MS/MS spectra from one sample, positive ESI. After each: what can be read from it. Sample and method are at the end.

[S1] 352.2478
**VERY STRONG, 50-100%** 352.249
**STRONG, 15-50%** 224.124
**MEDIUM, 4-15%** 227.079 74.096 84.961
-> Composition C18H35NNaO4+; not identified further. Another ion of the same compound would help confirm this. Confidence 0.91. It comes off at 4.3 min.
Peak formulas, by exact mass: 74.096 C4H12N+ | 224.124 C10H19NNaO3+ | 352.249 precursor

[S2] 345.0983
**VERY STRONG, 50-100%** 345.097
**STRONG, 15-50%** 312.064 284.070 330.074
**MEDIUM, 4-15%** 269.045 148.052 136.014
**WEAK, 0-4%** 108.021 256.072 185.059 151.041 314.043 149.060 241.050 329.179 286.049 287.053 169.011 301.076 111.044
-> Likely formula C18H16O7 ([M+H]+, ion C18H17O7+). Likely class: Flavonoids. Confidence 0.96. It comes off at 4.6 min.
Peak formulas, by exact mass: 111.044 C6H7O2+ | 149.060 C9H9O2+ | 185.059 C12H9O2+ | 241.050 C14H9O4+ | 269.045 C15H9O5+ loss of C3H8O2 | 287.053 C15H11O6+ loss of C3H6O | 345.097 precursor
Chance of each structure for C18H16O7 [M+H]+: Cirsilineol, COc1cc(-c2cc(=O)c3c(O)c(OC)c(OC)cc3o2)ccc1O: 50% | Eupatorin, COc1ccc(-c2cc(=O)c3c(O)c(OC)c(OC)cc3o2)cc1O: 31% | other: 19%

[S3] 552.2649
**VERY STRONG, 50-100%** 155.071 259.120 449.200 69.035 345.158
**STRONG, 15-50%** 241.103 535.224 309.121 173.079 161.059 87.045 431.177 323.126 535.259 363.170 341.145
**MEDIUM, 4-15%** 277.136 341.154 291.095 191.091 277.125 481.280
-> Composition C24H42NO13+; not identified further. Likely class: Carboxylic acids and derivatives. Confidence 0.99. It comes off at 4.6 min.
Peak formulas, by exact mass: 69.035 C4H5O+ | 87.045 C4H7O2+ | 155.071 C8H11O3+ | 161.059 C10H9O2+ | 173.079 C8H13O4+ | 191.091 C8H15O5+ | 241.103 C19H13+ | 277.125 C12H21O7+ | 309.121 C12H21O9+ | 341.145 C13H25O10+ | 431.177 C16H31O13+ | 449.200 C20H33O11+

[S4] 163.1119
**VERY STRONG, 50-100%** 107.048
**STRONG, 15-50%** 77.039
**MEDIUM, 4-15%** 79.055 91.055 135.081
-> Composition C11H15O+; not identified further. Confidence 0.91. It comes off at 4.8 min.
Peak formulas, by exact mass: 77.039 C6H5+ loss of C5H10O | 79.055 C6H7+ loss of C5H8O | 91.055 C7H7+ loss of C4H8O | 107.048 C7H7O+ loss of C4H8 | 135.081 C9H11O+ loss of C2H4

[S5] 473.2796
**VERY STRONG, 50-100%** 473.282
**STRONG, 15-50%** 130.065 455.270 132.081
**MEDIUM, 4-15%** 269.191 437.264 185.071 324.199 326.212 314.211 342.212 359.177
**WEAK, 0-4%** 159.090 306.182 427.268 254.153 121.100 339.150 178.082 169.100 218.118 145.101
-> Composition C30H37N2O3+; not identified further. Another ion of the same compound would help confirm this. Confidence 0.94. It comes off at 4.9 min.
Peak formulas, by exact mass: 121.100 C9H13+ | 130.065 C9H8N+ | 132.081 C9H10N+ | 145.101 C11H13+ | 159.090 C10H11N2+ | 169.100 C13H13+ | 185.071 C11H9N2O+ | 218.118 C13H16NO2+ | 254.153 C17H20NO+ | 269.191 C19H25O+ | 306.182 C21H24NO+ | 314.211 C20H28NO2+ | 324.199 C21H26NO2+ | 326.212 C21H28NO2+ | 455.270 C30H35N2O2+ loss of H2O | 473.282 precursor

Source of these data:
Source given for the study: unidentified soil organisms
Acquired on: TripleTOF 5600
Study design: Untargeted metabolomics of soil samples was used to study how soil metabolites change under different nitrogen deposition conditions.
Method: positive mode, TripleTOF 5600
Material: soil
Project: Nitrogen deposition soil samples
